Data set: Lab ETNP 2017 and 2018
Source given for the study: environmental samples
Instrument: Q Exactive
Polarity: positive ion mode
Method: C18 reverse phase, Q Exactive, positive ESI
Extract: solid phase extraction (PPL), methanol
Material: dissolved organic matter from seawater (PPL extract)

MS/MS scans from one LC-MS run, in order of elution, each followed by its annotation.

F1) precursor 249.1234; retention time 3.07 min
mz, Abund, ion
95.0493, 2, 
96.0445, 1, 
110.0601, 3, C6H8NO+ loss of C7H9NO2
122.0602, 2, 
136.0760, 5, C8H10NO+ loss of C5H7NO2
148.0754, 5, C9H10NO+ loss of C4H7NO2
149.0711, 10, C8H9N2O+ loss of C5H8O2
152.0705, 2, 
161.0957, 3, C11H13O+ loss of C2H4N2O2
162.0918, 1, 
176.1074, 3, C11H14NO+ loss of C2H3NO2
186.0910, 1, 
188.1075, 1, 
189.1270, 1, 
190.0863, 3, C11H12NO2+ loss of C2H5NO
203.1188, 6, C12H15N2O+ loss of CH2O2
204.1021, 9, C12H14NO2+ loss of CH3NO
205.0974, 4, C11H13N2O2+ loss of C2H4O
205.1339, 3, C12H17N2O+ loss of CO2
214.0876, 2, 
216.0901, 2, 
220.1334, 6, 
221.1296, 2, 
231.0766, 2, 
231.1133, 44, C13H15N2O2+ loss of H2O
231.1494, 13, 
232.0966, 12, C13H14NO3+ loss of NH3
249.1236, 100, C13H17N2O3+ precursor
Identity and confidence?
Ion formula C13H17N2O3+; adduct and structure open. (p = 1.00)

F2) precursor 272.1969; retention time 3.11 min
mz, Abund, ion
83.0857, 35, C6H11+ loss of C7H15N3O3
100.0757, 4, C5H10NO+ loss of C8H16N2O2
100.1120, 5, C6H14N+ loss of C7H12N2O3
111.0440, 3, 
128.0706, 7, C6H10NO2+ loss of C7H16N2O
128.1070, 100, C7H14NO+ loss of C6H12N2O2
145.1336, 16, C7H17N2O+ loss of C6H9NO2
208.0970, 4, 
227.1755, 13, C12H23N2O2+ loss of CH3NO
237.1596, 3, 
255.1703, 97, C13H23N2O3+ loss of NH3
272.1965, 21, C13H26N3O3+ precursor
Best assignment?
Ion formula C13H26N3O3+; adduct and structure open. Class: Carboxylic acids and derivatives. (p = 0.96)

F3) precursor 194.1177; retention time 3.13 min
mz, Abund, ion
79.0545, 1, 
107.0491, 1, C7H7O+ loss of C4H9NO
110.0600, 1, C6H8NO+ loss of C5H8O
120.0808, 1, 
123.0803, 1, 
124.0756, 1, 
135.0440, 16, C8H7O2+ loss of C3H9N
136.0754, 1, C8H10NO+ loss of C3H6O
148.0757, 5, C9H10NO+ loss of C2H6O
148.1119, 2, C10H14N+ loss of CH2O2
149.0599, 1, 
150.0917, 1, C9H12NO+ loss of C2H4O
150.1280, 1, 
152.1067, 1, C9H14NO+ loss of C2H2O
166.0859, 1, 
166.1228, 9, C10H16NO+ loss of CO
170.9728, 1, 
176.0707, 4, 
176.1070, 22, C11H14NO+ loss of H2O
176.1433, 1, 
192.1019, 1, 
194.1176, 100, C11H16NO2+ precursor
Which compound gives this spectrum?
Likely formula C11H15NO2 ([M+H]+, ion C11H16NO2+). (p = 0.80).
Structure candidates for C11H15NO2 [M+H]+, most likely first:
  6% 2-phenyl-2-(propylamino)acetic acid, CCCNC(C(=O)O)c1ccccc1
  6% 2-phenyl-2-(trimethylazaniumyl)acetate, C[N+](C)(C)C(C(=O)[O-])c1ccccc1
  88% not listed

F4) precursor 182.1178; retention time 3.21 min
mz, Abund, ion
85.0649, 2, C5H9O+ loss of C5H7NO
94.0651, 1, C6H8N+ loss of C4H8O2
98.0601, 1, C5H8NO+ loss of C5H8O
108.0443, 1, 
108.0806, 1, 
110.0965, 1, C7H12N+ loss of C3H4O2
112.0756, 1, 
119.0857, 1, 
122.0967, 2, C8H12N+ loss of C2H4O2
123.0803, 1, 
124.0757, 2, C7H10NO+ loss of C3H6O
124.1121, 2, C8H14N+ loss of C2H2O2
136.0756, 1, C8H10NO+ loss of C2H6O
136.1122, 4, C9H14N+ loss of CH2O2
138.0914, 1, 
140.0708, 1, 
140.1070, 1, 
146.0965, 4, C10H12N+ loss of 2 H2O
154.0866, 3, C8H12NO2+ loss of C2H4
154.1225, 2, C9H16NO+ loss of CO
164.1071, 32, C10H14NO+ loss of H2O
164.1436, 1, 
182.1176, 100, C10H16NO2+ precursor
What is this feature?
Likely formula C10H15NO2 ([M+H]+, ion C10H16NO2+). (p = 0.86)

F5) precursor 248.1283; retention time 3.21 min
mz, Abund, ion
100.0758, 3, C5H10NO+ loss of C9H8O2
138.0911, 2, 
174.1124, 8, 
174.1267, 2, 
182.1178, 4, C10H16NO2+ loss of C4H2O
188.1066, 7, C12H14NO+ loss of C2H4O2
189.0532, 2, 
190.1229, 2, 
192.1231, 1, 
195.1016, 1, 
202.0177, 1, 
202.1228, 9, C13H16NO+ loss of CH2O2
202.1590, 1, 
203.1183, 4, 
206.0558, 11, 
218.1182, 1, 
230.0964, 2, 
230.1172, 44, C14H16NO2+ loss of H2O
230.1552, 3, 
231.0622, 1, 
231.1492, 1, 
248.1285, 100, C14H18NO3+ precursor
Best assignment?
Ion formula C14H18NO3+; adduct and structure open. (p = 1.00)

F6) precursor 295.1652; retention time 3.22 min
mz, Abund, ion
111.0804, 3, 
124.0755, 2, 
139.0754, 4, C8H11O2+ loss of C7H12N2O2
206.1175, 3, 
222.1487, 2, 
232.1336, 2, 
250.1438, 100, C14H20NO3+ loss of CH3NO
277.1170, 3, 
277.1533, 6, 
278.1037, 2, 
278.1382, 27, C15H20NO4+ loss of NH3
295.1654, 38, C15H23N2O4+ precursor
Annotation?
Ion formula C15H23N2O4+; adduct and structure open. (p = 0.99)

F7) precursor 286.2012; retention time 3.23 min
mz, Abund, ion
83.0492, 6, C5H7O+
83.0858, 7, C6H11+
95.0489, 5, C6H7O+ loss of C9H21NO3
100.1119, 40, C6H14N+ loss of C9H14O4
111.0440, 6, C6H7O2+ loss of C9H21NO2
123.0804, 5, C8H11O+ loss of C7H17NO3
131.0491, 8, C9H7O+ loss of C6H21NO3
142.1226, 100, C8H16NO+ loss of C7H12O3
145.1014, 5, C11H13+ loss of C4H15NO4
159.1496, 19, 
163.1119, 5, 
187.1120, 7, C13H15O+ loss of C2H13NO3
191.1073, 5, C12H15O2+ loss of C3H13NO2
194.0662, 24, 
205.1225, 7, C13H17O2+ loss of C2H11NO2
209.1207, 28, 
210.1490, 21, C12H20NO2+ loss of C3H8O2
223.1330, 23, C13H19O3+ loss of C2H9NO
228.1597, 9, C12H22NO3+ loss of C3H6O
233.1171, 19, 
250.0743, 16, 
251.1279, 18, 
268.0862, 6, 
268.1576, 7, 
268.1912, 19, C15H26NO3+ loss of H2O
269.1396, 5, 
269.1859, 56, 
286.2029, 35, C15H28NO4+ precursor
Annotation?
Ion formula C15H28NO4+; adduct and structure open. (p = 0.99)

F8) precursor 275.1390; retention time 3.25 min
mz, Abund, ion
97.0647, 1, 
99.0442, 1, 
106.0231, 2, 
109.0650, 1, 
130.0649, 1, 
150.0921, 1, 
189.1025, 1, 
196.0994, 2, 
211.1231, 3, C14H15N2+ loss of CH2O2 + H2O
213.1386, 6, C14H17N2+ loss of CH2O3
216.0764, 1, 
229.1351, 2, 
230.1174, 1, 
231.1495, 10, C14H19N2O+ loss of CO2
239.1179, 39, C15H15N2O+ loss of 2 H2O
247.1441, 1, 
257.1281, 25, C15H17N2O2+ loss of H2O
257.1523, 2, 
257.1683, 1, 
258.1123, 1, 
275.1393, 100, C15H19N2O3+ precursor
What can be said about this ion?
Ion formula C15H19N2O3+; adduct and structure open. (p = 0.98)

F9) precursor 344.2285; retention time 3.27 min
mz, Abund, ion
87.0442, 3, 
89.0598, 100, C4H9O2+ (*CCOCCO)
114.0915, 5, 
133.0859, 73, C6H13O3+ (*CCOCCOCCO)
177.1122, 17, C8H17O4+ (*CCOCCOCCOCCO)
221.1382, 3, 
239.1493, 4, 
244.2016, 3, 
283.1754, 4, 
326.2427, 3, 
327.2010, 37, C14H31O8+ loss of NH3
Identity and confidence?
C14H30O8, seen as [M+NH4]+; assigned to heptaethylene glycol, OCCOCCOCCOCCOCCOCCOCCO. (p = 0.96).
Structure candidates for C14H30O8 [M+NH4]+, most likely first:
  96% heptaethylene glycol, OCCOCCOCCOCCOCCOCCOCCO
  4% not listed

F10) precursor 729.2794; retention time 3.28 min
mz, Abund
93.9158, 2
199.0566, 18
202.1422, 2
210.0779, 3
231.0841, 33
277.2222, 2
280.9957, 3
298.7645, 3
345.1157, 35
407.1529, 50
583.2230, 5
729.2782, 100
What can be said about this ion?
Unknown.

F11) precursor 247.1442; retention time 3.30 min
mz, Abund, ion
159.1172, 2, C12H15+ loss of C2H4N2O2
173.0958, 1, 
174.0914, 4, C11H12NO+ loss of C3H7NO
176.1069, 2, 
186.1152, 2, 
187.1115, 1, 
190.1222, 2, 
201.1388, 14, C13H17N2+ loss of CH2O2
202.1226, 3, C13H16NO+ loss of CH3NO
203.1540, 1, 
204.1027, 4, C12H14NO2+ loss of C2H5N
204.1387, 1, 
211.1229, 4, C14H15N2+ loss of 2 H2O
218.1190, 4, 
229.0966, 2, 
229.1337, 49, C14H17N2O+ loss of H2O
230.1177, 1, 
247.1442, 100, C14H19N2O2+ precursor
Which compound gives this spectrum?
Ion formula C14H19N2O2+; adduct and structure open. (p = 0.99)

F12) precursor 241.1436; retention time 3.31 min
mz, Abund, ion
93.0699, 11, C7H9+ loss of C6H12O4
97.0651, 4, 
105.0701, 4, 
107.0856, 5, C8H11+ loss of C5H10O4
113.0596, 4, 
119.0857, 6, C9H11+ loss of C4H10O4
121.0648, 27, C8H9O+ loss of C5H12O3
121.1012, 13, C9H13+ loss of C4H8O4
135.0804, 9, C9H11O+ loss of C4H10O3
135.1170, 4, C10H15+ loss of C3H6O4
139.0754, 11, C8H11O2+ loss of C5H10O2
145.1015, 5, C11H13+ loss of C2H8O4
147.0806, 5, C10H11O+ loss of C3H10O3
149.0961, 9, C10H13O+ loss of C3H8O3
159.1169, 18, C12H15+ loss of CH6O4
161.0962, 56, C11H13O+ loss of C2H8O3
163.1119, 8, C11H15O+ loss of C2H6O3
165.0913, 9, C10H13O2+ loss of C3H8O2
167.0700, 7, C9H11O3+ loss of C4H10O
172.0881, 9, 
175.1119, 17, C12H15O+ loss of CH6O3
177.1274, 30, C12H17O+ loss of CH2O2 + H2O
185.0814, 5, C9H13O4+ loss of C4H8
187.1118, 69, C13H15O+ loss of 3 H2O
205.1225, 100, C13H17O2+ loss of 2 H2O
223.1322, 35, C13H19O3+ loss of H2O
224.1284, 7, 
241.1403, 17, 
Which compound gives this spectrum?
Likely formula C13H20O4 ([M+H]+, ion C13H21O4+). (p = 0.98)

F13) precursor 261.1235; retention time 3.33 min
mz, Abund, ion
160.0760, 7, C10H10NO+ loss of C4H7NO2
174.0917, 2, 
197.1073, 3, 
208.1417, 3, 
215.1189, 11, 
216.1022, 9, C13H14NO2+ loss of CH3NO
217.1342, 3, 
225.1021, 2, 
226.1522, 7, 
229.0973, 3, 
233.1282, 2, 
243.1129, 100, C14H15N2O2+ loss of H2O
244.0969, 21, C14H14NO3+ loss of NH3
244.1631, 4, 
261.1234, 86, C14H17N2O3+ precursor
What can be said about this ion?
Ion formula C14H17N2O3+; adduct and structure open. (p = 1.00)

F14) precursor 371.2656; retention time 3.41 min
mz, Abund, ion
83.0856, 2, 
100.0757, 5, C5H10NO+
100.1121, 13, C6H14N+
111.0441, 8, C6H7O2+
128.0706, 17, C6H10NO2+
140.0706, 5, C7H10NO2+
182.1540, 23, C11H20NO+ loss of C7H15N3O3
209.1649, 9, C12H21N2O+ loss of C6H14N2O3
210.1489, 100, C12H20NO2+ loss of C6H15N3O2
227.1755, 23, C12H23N2O2+ loss of C6H12N2O2
228.1595, 6, C12H22NO3+ loss of C6H13N3O
244.2019, 20, C12H26N3O2+ loss of C6H9NO2
336.2280, 9, C18H30N3O3+ loss of H2O + NH3
337.2120, 34, 
353.2550, 3, 
354.2389, 41, C18H32N3O4+ loss of NH3
371.2654, 27, C18H35N4O4+ precursor
What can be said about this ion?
Ion formula C18H35N4O4+; adduct and structure open. (p = 1.00)

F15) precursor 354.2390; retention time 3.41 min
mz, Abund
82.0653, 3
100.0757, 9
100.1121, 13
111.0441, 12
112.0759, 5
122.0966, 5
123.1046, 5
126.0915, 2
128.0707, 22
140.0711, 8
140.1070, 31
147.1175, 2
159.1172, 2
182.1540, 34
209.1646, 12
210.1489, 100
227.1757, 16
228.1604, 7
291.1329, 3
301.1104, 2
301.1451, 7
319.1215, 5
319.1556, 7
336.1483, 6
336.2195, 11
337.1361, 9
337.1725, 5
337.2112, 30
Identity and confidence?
Not annotated.

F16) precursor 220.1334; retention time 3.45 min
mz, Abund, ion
159.1043, 3, 
160.0754, 2, 
174.0916, 2, 
174.1274, 9, C12H16N+ loss of CH2O2
176.1064, 1, 
193.0969, 2, 
202.0859, 3, 
202.1226, 55, C13H16NO+ loss of H2O
202.1597, 2, 
220.1335, 100, C13H18NO2+ precursor
What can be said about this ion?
Likely formula C13H17NO2 ([M+H]+, ion C13H18NO2+). (p = 0.94)

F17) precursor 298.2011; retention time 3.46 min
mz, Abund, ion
79.0546, 1, C6H7+
81.0702, 3, C6H9+
91.0542, 1, C7H7+
95.0858, 2, C7H11+
105.0701, 2, C8H9+ loss of C8H19NO4
107.0857, 1, C8H11+ loss of C8H17NO4
109.1012, 3, C8H13+ loss of C8H15NO4
112.0870, 5, 
119.0857, 1, C9H11+ loss of C7H17NO4
121.1016, 3, C9H13+ loss of C7H15NO4
131.0860, 3, C10H11+ loss of C6H17NO4
137.1328, 2, C10H17+ loss of C6H11NO4
138.1282, 2, C9H16N+ loss of C7H12O4
145.1015, 2, C11H13+ loss of C5H15NO4
154.0866, 2, C8H12NO2+ loss of C8H16O2
166.1230, 2, C10H16NO+ loss of C6H12O3
181.1061, 2, 
182.0812, 12, C9H12NO3+ loss of C7H16O
212.1281, 6, C11H18NO3+ loss of C5H10O
218.1909, 6, C15H24N+ loss of CH4O4
245.1177, 2, 
253.1525, 3, 
263.1288, 2, 
278.1743, 6, 
280.1599, 3, 
280.1903, 20, C16H26NO3+ loss of H2O
281.1445, 4, 
298.2024, 100, C16H28NO4+ precursor
What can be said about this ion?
Tentative composition C16H28NO4+. (p = 0.72)

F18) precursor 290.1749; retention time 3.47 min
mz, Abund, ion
109.0650, 1, C7H9O+ loss of C10H15NO2
120.0805, 1, C8H10N+ loss of C9H14O3
137.0964, 1, C9H13O+ loss of C8H11NO2
153.0907, 1, C9H13O2+ loss of C8H11NO
160.1125, 2, C11H14N+ loss of C6H10O3
175.0872, 1, 
193.0970, 1, 
195.1016, 1, C11H15O3+ loss of C6H9N
199.0960, 2, 
200.1074, 1, C13H14NO+ loss of C4H10O2
202.1233, 1, C13H16NO+ loss of C4H8O2
212.1428, 3, C15H18N+ loss of C2H6O3
218.1535, 1, C14H20NO+ loss of C3H4O2
227.1281, 1, 
228.1743, 1, C16H22N+ loss of CH2O3
230.1176, 1, C14H16NO2+ loss of C3H8O
230.1545, 2, C15H20NO+ loss of C2H4O2
237.1121, 1, 
244.1698, 1, C16H22NO+ loss of CH2O2
245.1287, 2, 
246.1848, 1, C16H24NO+ loss of CO2
254.1179, 1, 
254.1537, 1, C17H20NO+ loss of 2 H2O
272.1356, 2, 
272.1647, 8, C17H22NO2+ loss of H2O
272.1963, 1, 
273.1245, 3, 
290.1751, 100, C17H24NO3+ precursor
Identity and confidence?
Ion formula C17H24NO3+; adduct and structure open. (p = 1.00)

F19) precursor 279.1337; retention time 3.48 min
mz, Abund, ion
124.0760, 3, 
138.0912, 6, C8H12NO+ loss of C6H7NO3
142.0502, 4, C6H8NO3+ loss of C8H11NO
147.0918, 3, 
149.0238, 4, C8H5O3+ loss of C6H14N2O
163.0867, 100, C9H11N2O+ loss of C5H8O3
181.0974, 5, C9H13N2O2+ loss of C5H6O2
190.1231, 3, 
216.1020, 2, 
218.1172, 2, 
234.1131, 4, 
235.1445, 4, 
244.0968, 2, 
261.1232, 15, C14H17N2O3+ loss of H2O
261.1595, 12, 
262.1061, 8, 
279.1335, 59, C14H19N2O4+ precursor
Annotation?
Tentative composition C14H19N2O4+. (p = 0.84)

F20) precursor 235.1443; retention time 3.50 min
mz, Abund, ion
82.0652, 2, 
100.1120, 7, C6H14N+ loss of C7H5NO2
110.0602, 2, 
111.0444, 2, 
124.0757, 5, C7H10NO+ loss of C6H9NO
141.1149, 4, 
147.0805, 2, 
163.0870, 2, 
174.1146, 4, 
175.1113, 2, 
189.1394, 7, C12H17N2+ loss of CH2O2
190.0860, 2, 
190.1227, 20, C12H16NO+ loss of CH3NO
199.1152, 2, 
199.1815, 2, 
202.1102, 5, 
213.1779, 10, 
217.0983, 4, 
217.1339, 82, C13H17N2O+ loss of H2O
218.1179, 2, 
227.1758, 5, 
235.1443, 100, C13H19N2O2+ precursor
What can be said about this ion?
Ion formula C13H19N2O2+; adduct and structure open. (p = 0.99)

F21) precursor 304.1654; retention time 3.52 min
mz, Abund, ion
123.0804, 13, C8H11O+ loss of C8H11N3O2
153.0914, 3, 
189.1026, 20, C11H13N2O+ loss of C5H9NO2
217.1088, 11, C13H15NO2+•
243.0876, 12, 
245.1287, 4, C14H17N2O2+ loss of C2H5NO
259.1446, 3, 
260.1144, 4, 
286.1494, 4, 
286.1801, 11, 
287.1389, 88, C16H19N2O3+ loss of NH3
304.1617, 100, 
Which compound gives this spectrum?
Tentative composition C16H22N3O3+. (p = 0.63)

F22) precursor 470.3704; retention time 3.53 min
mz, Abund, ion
83.0855, 1, C6H11+
96.0177, 1, 
100.1121, 28, C6H14N+
111.0445, 1, 
128.0706, 2, C6H10NO2+
139.0864, 1, C7H11N2O+
140.0698, 1, 
182.1539, 4, C11H20NO+
209.1648, 15, C12H21N2O+
210.1488, 19, C12H20NO2+
226.1917, 2, C12H24N3O+
227.1749, 5, C12H23N2O2+
228.1603, 1, 
244.2025, 5, C12H26N3O2+
311.7108, 1, 
326.2798, 2, C18H36N3O2+ loss of C6H12N2O2
336.2273, 1, 
337.2113, 2, 
343.3066, 6, C18H39N4O2+ loss of C6H9NO2
435.3337, 3, C24H43N4O3+ loss of H2O + NH3
452.3601, 1, C24H46N5O3+ loss of H2O
453.3445, 10, C24H45N4O4+ loss of NH3
470.3700, 100, C24H48N5O4+ precursor
Identity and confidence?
Likely formula C24H47N5O4 ([M+H]+, ion C24H48N5O4+). (p = 0.99)
